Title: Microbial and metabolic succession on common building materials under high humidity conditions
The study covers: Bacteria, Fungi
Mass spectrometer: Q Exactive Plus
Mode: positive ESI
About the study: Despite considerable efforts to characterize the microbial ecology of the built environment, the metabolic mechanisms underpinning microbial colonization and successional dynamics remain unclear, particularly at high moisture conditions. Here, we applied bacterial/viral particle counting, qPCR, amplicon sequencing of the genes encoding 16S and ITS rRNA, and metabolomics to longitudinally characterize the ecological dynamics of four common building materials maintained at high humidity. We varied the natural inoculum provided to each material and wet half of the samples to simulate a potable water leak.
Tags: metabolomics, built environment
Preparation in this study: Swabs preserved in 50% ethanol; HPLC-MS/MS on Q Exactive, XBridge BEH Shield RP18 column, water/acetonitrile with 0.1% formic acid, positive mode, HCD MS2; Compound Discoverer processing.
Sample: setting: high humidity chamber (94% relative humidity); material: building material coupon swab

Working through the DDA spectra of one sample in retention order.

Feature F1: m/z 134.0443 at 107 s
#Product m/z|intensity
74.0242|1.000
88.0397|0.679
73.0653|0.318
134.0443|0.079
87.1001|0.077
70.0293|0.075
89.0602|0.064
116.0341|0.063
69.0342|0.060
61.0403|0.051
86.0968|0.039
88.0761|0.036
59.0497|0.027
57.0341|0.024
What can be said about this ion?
The ion is C4H8NO4+. Likely class: Carboxylic acids and derivatives. Estimated probability 1.00.
Annotated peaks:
  70.0293 C3H4NO+ (loss of CH2O2 + H2O)
  74.0242 C2H4NO2+ (loss of C2H4O2)
  88.0397 C3H6NO2+ (loss of CH2O2)
  116.0341 C4H6NO3+ (loss of H2O)
  134.0443 C4H8NO4+ precursor

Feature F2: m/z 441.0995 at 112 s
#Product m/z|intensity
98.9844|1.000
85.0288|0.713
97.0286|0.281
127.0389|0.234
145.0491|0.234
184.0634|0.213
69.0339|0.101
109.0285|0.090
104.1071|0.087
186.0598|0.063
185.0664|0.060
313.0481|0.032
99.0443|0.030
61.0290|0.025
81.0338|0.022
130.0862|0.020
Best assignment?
Ion C12H26O15P+, likely [M+H]+ of C12H25O15P; structure open. Estimated probability 0.91.
Annotated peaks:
  69.0339 C4H5O+
  85.0288 C4H5O2+
  97.0286 C5H5O2+
  98.9844 H4O4P+
  109.0285 C6H5O2+
  127.0389 C6H7O3+
  145.0491 C6H9O4+

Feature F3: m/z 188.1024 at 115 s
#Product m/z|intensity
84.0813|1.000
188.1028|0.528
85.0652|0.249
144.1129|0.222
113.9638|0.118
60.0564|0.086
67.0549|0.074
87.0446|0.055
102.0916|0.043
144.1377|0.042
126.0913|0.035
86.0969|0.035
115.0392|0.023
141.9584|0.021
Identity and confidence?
The ion is C7H14N3O3+. Likely class: Carboxylic acids and derivatives. Estimated probability 1.00.
Annotated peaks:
  67.0549 C5H7+
  84.0813 C5H10N+
  85.0652 C5H9O+
  87.0446 C4H7O2+
  102.0916 C5H12NO+ (loss of C2H2N2O2)
  144.1129 C6H14N3O+ (loss of CO2)
  188.1028 C7H14N3O3+ precursor
Ranked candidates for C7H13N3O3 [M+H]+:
  16% 5-guanidino-3-methyl-2-oxopentanoic acid, CC(CCNC(=N)N)C(=O)C(=O)O
  11% 6-(diaminomethylideneamino)-2-oxohexanoic acid, NC(N)=NCCCCC(=O)C(=O)O
  73% something else

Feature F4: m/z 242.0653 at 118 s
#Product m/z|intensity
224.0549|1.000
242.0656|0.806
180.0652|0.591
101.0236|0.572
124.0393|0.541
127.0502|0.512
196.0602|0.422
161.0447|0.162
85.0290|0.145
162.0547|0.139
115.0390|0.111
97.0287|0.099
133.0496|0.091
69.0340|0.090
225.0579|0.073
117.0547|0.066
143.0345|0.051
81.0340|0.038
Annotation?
Ion C10H12NO6+, likely [M+H]+ of C10H11NO6; structure open. Estimated probability 0.72.
Annotated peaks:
  69.0340 C4H5O+
  85.0290 C4H5O2+
  97.0287 C5H5O2+
  101.0236 C4H5O3+
  115.0390 C5H7O3+
  117.0547 C5H9O3+
  124.0393 C6H6NO2+
  133.0496 C5H9O4+
  143.0345 C6H7O4+ (loss of C4H5NO2)
  161.0447 C6H9O5+ (loss of C4H3NO)
  162.0547 C9H8NO2+ (loss of CH4O4)
  180.0652 C9H10NO3+ (loss of CH2O3)
  196.0602 C9H10NO4+ (loss of CH2O2)
  224.0549 C10H10NO5+ (loss of H2O)
  242.0656 C10H12NO6+ precursor

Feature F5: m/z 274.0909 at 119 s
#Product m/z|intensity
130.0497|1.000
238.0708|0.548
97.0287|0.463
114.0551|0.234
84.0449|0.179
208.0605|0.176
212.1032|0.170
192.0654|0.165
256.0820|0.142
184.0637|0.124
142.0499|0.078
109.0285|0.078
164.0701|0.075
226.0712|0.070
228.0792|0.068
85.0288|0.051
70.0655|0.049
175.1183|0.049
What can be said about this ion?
The ion is C11H16NO7+. Likely class: Carboxylic acids and derivatives. Estimated probability 0.99.
Annotated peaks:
  70.0655 C4H8N+
  84.0449 C4H6NO+
  85.0288 C4H5O2+
  97.0287 C5H5O2+
  109.0285 C6H5O2+
  114.0551 C5H8NO2+
  130.0497 C5H8NO3+
  142.0499 C6H8NO3+
  164.0701 C9H10NO2+
  192.0654 C10H10NO3+ (loss of CH6O4)
  208.0605 C10H10NO4+ (loss of CH6O3)
  226.0712 C10H12NO5+ (loss of CH4O2)
  238.0708 C11H12NO5+ (loss of 2 H2O)
  256.0820 C11H14NO6+ (loss of H2O)
Ranked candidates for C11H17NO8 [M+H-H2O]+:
  12% N-Fructosyl pyroglutamate, O=C(O)C1CCC(=O)N1CC1(O)OC(CO)C(O)C1O
  7% O=C(O)C1CCC(=O)N1CC1(O)OCC(O)C(O)C1O
  4% O=C(CN1C(=O)CCC1C(=O)O)C(O)C(O)C(O)CO
  77% something else

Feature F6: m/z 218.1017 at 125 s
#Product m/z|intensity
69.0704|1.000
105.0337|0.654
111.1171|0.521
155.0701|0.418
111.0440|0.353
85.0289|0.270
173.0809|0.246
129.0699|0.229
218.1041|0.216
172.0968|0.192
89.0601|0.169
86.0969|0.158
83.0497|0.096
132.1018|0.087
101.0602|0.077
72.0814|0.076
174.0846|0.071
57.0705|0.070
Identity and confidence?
Ion C9H16NO5+, likely [M+H]+ of C9H15NO5; structure open. Estimated probability 0.84.
Annotated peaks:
  57.0705 C4H9+
  69.0704 C5H9+
  72.0814 C4H10N+
  83.0497 C5H7O+
  85.0289 C4H5O2+
  86.0969 C5H12N+
  89.0601 C4H9O2+
  101.0602 C5H9O2+
  105.0337 C7H5O+
  111.0440 C6H7O2+
  111.1171 C8H15+
  132.1018 C6H14NO2+ (loss of C3H2O3)
  155.0701 C8H11O3+ (loss of CH5NO2)
  172.0968 C8H14NO3+ (loss of CH2O2)
  173.0809 C8H13O4+ (loss of CH3NO)
  218.1041 C9H16NO5+ precursor

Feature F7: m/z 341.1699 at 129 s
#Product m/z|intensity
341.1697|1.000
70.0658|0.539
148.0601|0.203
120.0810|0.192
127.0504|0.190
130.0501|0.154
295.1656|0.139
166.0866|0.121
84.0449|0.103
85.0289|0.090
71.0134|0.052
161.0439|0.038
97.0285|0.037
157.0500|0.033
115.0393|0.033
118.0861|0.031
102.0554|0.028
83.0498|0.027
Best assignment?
Ion C16H25N2O6+, likely [M+H]+ of C16H24N2O6; structure open. Likely class: Carboxylic acids and derivatives. Estimated probability 0.85.
Annotated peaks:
  70.0658 C4H8N+
  71.0134 C3H3O2+
  83.0498 C5H7O+
  84.0449 C4H6NO+
  85.0289 C4H5O2+
  97.0285 C5H5O2+
  102.0554 C4H8NO2+
  115.0393 C5H7O3+
  118.0861 C5H12NO2+
  120.0810 C8H10N+
  127.0504 C5H7N2O2+
  130.0501 C5H8NO3+
  148.0601 C5H10NO4+
  157.0500 C7H9O4+
  161.0439 C6H9O5+
  166.0866 C9H12NO2+
  295.1656 C15H23N2O4+ (loss of CH2O2)
  341.1697 C16H25N2O6+ precursor
Ranked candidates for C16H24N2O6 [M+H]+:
  26% Miridesap, O=C(O)C1CCCN1C(=O)CCCCC(=O)N1CCCC1C(=O)O
  74% something else

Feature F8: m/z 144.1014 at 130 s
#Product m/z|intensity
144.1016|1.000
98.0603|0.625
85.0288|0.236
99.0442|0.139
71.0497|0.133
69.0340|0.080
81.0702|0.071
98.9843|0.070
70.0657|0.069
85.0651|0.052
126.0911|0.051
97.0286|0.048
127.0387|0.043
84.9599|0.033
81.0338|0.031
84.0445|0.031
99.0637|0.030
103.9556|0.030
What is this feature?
The ion is C7H14NO2+. Estimated probability 0.97.
Annotated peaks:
  69.0340 C4H5O+ (loss of C3H9NO)
  70.0657 C4H8N+ (loss of C3H6O2)
  71.0497 C4H7O+ (loss of C3H7NO)
  81.0338 C5H5O+ (loss of C2H9NO)
  81.0702 C6H9+ (loss of CH5NO2)
  84.0445 C4H6NO+ (loss of C3H8O)
  85.0288 C4H5O2+ (loss of C3H9N)
  85.0651 C5H9O+ (loss of C2H5NO)
  98.0603 C5H8NO+ (loss of C2H6O)
  99.0442 C5H7O2+ (loss of C2H7N)
  126.0911 C7H12NO+ (loss of H2O)
  144.1016 C7H14NO2+ precursor

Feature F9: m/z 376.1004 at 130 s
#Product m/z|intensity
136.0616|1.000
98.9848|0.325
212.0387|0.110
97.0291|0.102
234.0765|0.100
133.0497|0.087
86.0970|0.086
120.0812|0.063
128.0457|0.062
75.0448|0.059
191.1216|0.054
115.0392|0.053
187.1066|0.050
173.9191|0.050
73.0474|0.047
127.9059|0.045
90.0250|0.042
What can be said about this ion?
Ion C12H19N5O7P+, likely [M+H]+ of C12H18N5O7P; structure open. Likely class: Purine nucleotides. Estimated probability 0.93.
Annotated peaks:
  75.0448 C3H7O2+
  86.0970 C5H12N+
  97.0291 C5H5O2+
  115.0392 C5H7O3+
  120.0812 C8H10N+
  128.0457 C4H6N3O2+
  133.0497 C5H9O4+
  136.0616 C5H6N5+
Ranked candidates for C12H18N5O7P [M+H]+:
  21% CCOP(=O)(O)OCC1OC(n2cnc3c(N)ncnc32)C(O)C1O
  79% something else

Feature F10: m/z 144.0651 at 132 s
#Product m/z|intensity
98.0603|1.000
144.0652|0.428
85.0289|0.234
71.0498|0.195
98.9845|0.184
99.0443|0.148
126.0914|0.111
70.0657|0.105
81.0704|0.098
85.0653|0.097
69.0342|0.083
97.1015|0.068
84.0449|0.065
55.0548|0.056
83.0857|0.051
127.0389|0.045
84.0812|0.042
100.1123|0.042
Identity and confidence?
Ion C6H10NO3+, likely [M+H]+ of C6H9NO3; structure open. Estimated probability 0.84.
Annotated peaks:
  55.0548 C4H7+ (loss of C2H3NO3)
  69.0342 C4H5O+ (loss of C2H5NO2)
  70.0657 C4H8N+ (loss of C2H2O3)
  71.0498 C4H7O+ (loss of C2H3NO2)
  84.0449 C4H6NO+ (loss of C2H4O2)
  85.0289 C4H5O2+ (loss of C2H5NO)
  85.0653 C5H9O+ (loss of CHNO2)
  98.0603 C5H8NO+ (loss of CH2O2)
  99.0443 C5H7O2+ (loss of CH3NO)
  127.0389 C6H7O3+ (loss of NH3)
  144.0652 C6H10NO3+ precursor

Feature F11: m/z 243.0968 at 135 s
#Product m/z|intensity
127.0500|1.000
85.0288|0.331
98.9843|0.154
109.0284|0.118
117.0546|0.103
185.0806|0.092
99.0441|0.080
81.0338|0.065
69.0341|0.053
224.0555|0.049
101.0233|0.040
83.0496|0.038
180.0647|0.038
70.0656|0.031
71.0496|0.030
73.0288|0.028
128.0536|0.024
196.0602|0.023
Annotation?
Formula C10H14N2O5, ion [M+H]+. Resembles Thymidine (Cc1cn(C2CC(O)C(CO)O2)c(=O)[nH]c1=O) but not peak for peak; possibly an isomer. Class: Nucleosides, nucleotides, and analogues > Pyrimidine nucleosides.
Annotated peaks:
  69.0341 C4H5O+
  71.0496 C4H7O+
  73.0288 C3H5O2+
  81.0338 C5H5O+
  99.0441 C5H7O2+
  117.0546 C5H9O3+
  127.0500 C5H7N2O2+

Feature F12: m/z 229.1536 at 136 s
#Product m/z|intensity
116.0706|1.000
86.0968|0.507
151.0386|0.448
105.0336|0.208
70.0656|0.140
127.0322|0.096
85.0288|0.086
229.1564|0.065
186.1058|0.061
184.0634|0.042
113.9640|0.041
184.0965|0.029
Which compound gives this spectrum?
Ion C11H21N2O3+, likely [M+H]+ of C11H20N2O3; structure open. Likely class: Carboxylic acids and derivatives. Estimated probability 0.91.
Annotated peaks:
  70.0656 C4H8N+
  85.0288 C4H5O2+
  86.0968 C5H12N+
  105.0336 C7H5O+
  116.0706 C5H10NO2+
  229.1564 C11H21N2O3+ precursor

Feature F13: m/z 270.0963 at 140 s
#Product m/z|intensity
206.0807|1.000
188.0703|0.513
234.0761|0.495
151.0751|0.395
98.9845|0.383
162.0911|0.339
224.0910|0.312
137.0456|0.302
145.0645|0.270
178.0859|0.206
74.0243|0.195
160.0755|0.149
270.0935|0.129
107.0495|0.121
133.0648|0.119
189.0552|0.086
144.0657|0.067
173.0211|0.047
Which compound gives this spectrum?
Ion C12H16NO6+, likely [M+H]+ of C12H15NO6; structure open. Estimated probability 0.97.
Annotated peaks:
  74.0243 C2H4NO2+
  107.0495 C7H7O+
  133.0648 C9H9O+
  144.0657 C6H10NO3+
  145.0645 C10H9O+
  151.0751 C9H11O2+
  160.0755 C10H10NO+
  162.0911 C10H12NO+
  178.0859 C10H12NO2+ (loss of C2H4O4)
  188.0703 C11H10NO2+ (loss of CH6O4)
  189.0552 C11H9O3+ (loss of CH7NO3)
  206.0807 C11H12NO3+ (loss of CH2O2 + H2O)
  224.0910 C11H14NO4+ (loss of CH2O2)
  234.0761 C12H12NO4+ (loss of 2 H2O)
Ranked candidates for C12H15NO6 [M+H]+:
  20% NC(CC(O)(Cc1ccc(O)cc1)C(=O)O)C(=O)O
  80% something else

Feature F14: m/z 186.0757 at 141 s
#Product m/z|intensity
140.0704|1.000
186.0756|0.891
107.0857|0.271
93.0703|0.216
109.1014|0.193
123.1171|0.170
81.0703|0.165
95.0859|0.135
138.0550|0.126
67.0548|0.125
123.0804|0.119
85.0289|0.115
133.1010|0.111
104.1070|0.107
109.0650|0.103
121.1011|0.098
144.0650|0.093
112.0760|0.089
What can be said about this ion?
The ion is C8H12NO4+. Estimated probability 0.99.
Annotated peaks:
  67.0548 C5H7+
  81.0703 C6H9+
  85.0289 C4H5O2+
  93.0703 C7H9+ (loss of CH3NO4)
  95.0859 C7H11+ (loss of CHNO4)
  109.0650 C7H9O+ (loss of CH3NO3)
  112.0760 C6H10NO+ (loss of C2H2O3)
  138.0550 C7H8NO2+ (loss of CH4O2)
  140.0704 C7H10NO2+ (loss of CH2O2)
  144.0650 C6H10NO3+ (loss of C2H2O)
  186.0756 C8H12NO4+ precursor

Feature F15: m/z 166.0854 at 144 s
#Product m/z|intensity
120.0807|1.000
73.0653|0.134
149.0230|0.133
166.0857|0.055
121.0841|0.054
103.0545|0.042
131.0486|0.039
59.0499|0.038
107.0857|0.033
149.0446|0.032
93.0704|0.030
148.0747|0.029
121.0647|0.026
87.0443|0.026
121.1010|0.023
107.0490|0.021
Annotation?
[M+H]+ of C9H11NO2. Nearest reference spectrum Phenylalanine, NC(Cc1ccccc1)C(=O)O; the fit is partial, so an isomer is as likely. Class: Organic acids and derivatives / Carboxylic acids and derivatives.
Annotated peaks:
  93.0704 C7H9+ (loss of C2H3NO2)
  103.0545 C8H7+ (loss of CH5NO2)
  107.0490 C7H7O+ (loss of C2H5NO)
  120.0807 C8H10N+ (loss of CH2O2)
  131.0486 C9H7O+ (loss of H2O + NH3)
  166.0857 C9H12NO2+ precursor

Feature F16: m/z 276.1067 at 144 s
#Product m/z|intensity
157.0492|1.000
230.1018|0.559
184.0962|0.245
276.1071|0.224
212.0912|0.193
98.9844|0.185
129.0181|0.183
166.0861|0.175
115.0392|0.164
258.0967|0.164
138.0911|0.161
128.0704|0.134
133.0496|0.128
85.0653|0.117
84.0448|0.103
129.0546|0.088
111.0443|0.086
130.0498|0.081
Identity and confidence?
The ion is C11H18NO7+. Likely class: Carboxylic acids and derivatives. Estimated probability 1.00.
Annotated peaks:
  84.0448 C4H6NO+
  85.0653 C5H9O+
  111.0443 C6H7O2+
  115.0392 C5H7O3+
  128.0704 C6H10NO2+
  129.0181 C5H5O4+
  129.0546 C6H9O3+
  130.0498 C5H8NO3+
  133.0496 C5H9O4+
  138.0911 C8H12NO+
  157.0492 C7H9O4+
  166.0861 C9H12NO2+
  184.0962 C9H14NO3+ (loss of C2H4O4)
  212.0912 C10H14NO4+ (loss of CH2O2 + H2O)
  230.1018 C10H16NO5+ (loss of CH2O2)
  258.0967 C11H16NO6+ (loss of H2O)
  276.1071 C11H18NO7+ precursor

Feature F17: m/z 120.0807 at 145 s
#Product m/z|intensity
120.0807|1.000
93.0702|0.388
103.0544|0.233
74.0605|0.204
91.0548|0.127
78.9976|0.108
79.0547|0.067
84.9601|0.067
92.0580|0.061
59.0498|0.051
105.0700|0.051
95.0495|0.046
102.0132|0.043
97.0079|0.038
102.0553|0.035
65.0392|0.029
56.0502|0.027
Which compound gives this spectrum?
The ion is C8H10N+. May be an in-source fragment. Estimated probability 0.95.
Annotated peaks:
  56.0502 C3H6N+ (loss of C5H4)
  65.0392 C5H5+ (loss of C3H5N)
  79.0547 C6H7+ (loss of C2H3N)
  91.0548 C7H7+ (loss of CH3N)
  93.0702 C7H9+ (loss of HCN)
  103.0544 C8H7+ (loss of NH3)
  120.0807 C8H10N+ precursor

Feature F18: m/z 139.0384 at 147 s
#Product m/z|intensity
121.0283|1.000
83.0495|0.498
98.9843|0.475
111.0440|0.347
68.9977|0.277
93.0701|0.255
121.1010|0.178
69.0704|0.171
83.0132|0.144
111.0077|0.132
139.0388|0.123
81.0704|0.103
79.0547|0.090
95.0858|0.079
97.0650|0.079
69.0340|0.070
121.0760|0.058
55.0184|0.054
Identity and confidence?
The ion is C7H7O3+. May be an in-source fragment. Estimated probability 1.00.
Annotated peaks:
  55.0184 C3H3O+ (loss of C4H4O2)
  68.9977 C3HO2+ (loss of C4H6O)
  69.0340 C4H5O+ (loss of C3H2O2)
  83.0132 C4H3O2+ (loss of C3H4O)
  83.0495 C5H7O+ (loss of C2O2)
  111.0077 C5H3O3+ (loss of C2H4)
  111.0440 C6H7O2+ (loss of CO)
  121.0283 C7H5O2+ (loss of H2O)
  139.0388 C7H7O3+ precursor

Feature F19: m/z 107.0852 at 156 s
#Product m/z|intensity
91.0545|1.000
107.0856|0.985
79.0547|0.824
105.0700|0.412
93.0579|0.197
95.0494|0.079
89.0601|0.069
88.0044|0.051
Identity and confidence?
The ion is C8H11+. May be an in-source fragment. Estimated probability 1.00.
Annotated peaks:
  79.0547 C6H7+ (loss of C2H4)
  91.0545 C7H7+ (loss of CH4)
  107.0856 C8H11+ precursor

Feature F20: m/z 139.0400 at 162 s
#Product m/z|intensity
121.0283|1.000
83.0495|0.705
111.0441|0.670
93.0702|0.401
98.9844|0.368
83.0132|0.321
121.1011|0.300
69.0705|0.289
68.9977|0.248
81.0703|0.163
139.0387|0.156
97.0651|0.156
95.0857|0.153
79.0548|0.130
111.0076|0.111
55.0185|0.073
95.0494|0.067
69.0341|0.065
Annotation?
The ion is C7H7O3+. Estimated probability 0.92.
Annotated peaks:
  55.0185 C3H3O+ (loss of C4H4O2)
  68.9977 C3HO2+ (loss of C4H6O)
  69.0341 C4H5O+ (loss of C3H2O2)
  83.0132 C4H3O2+ (loss of C3H4O)
  83.0495 C5H7O+ (loss of C2O2)
  95.0494 C6H7O+ (loss of CO2)
  111.0076 C5H3O3+ (loss of C2H4)
  111.0441 C6H7O2+ (loss of CO)
  121.0283 C7H5O2+ (loss of H2O)
  139.0387 C7H7O3+ precursor
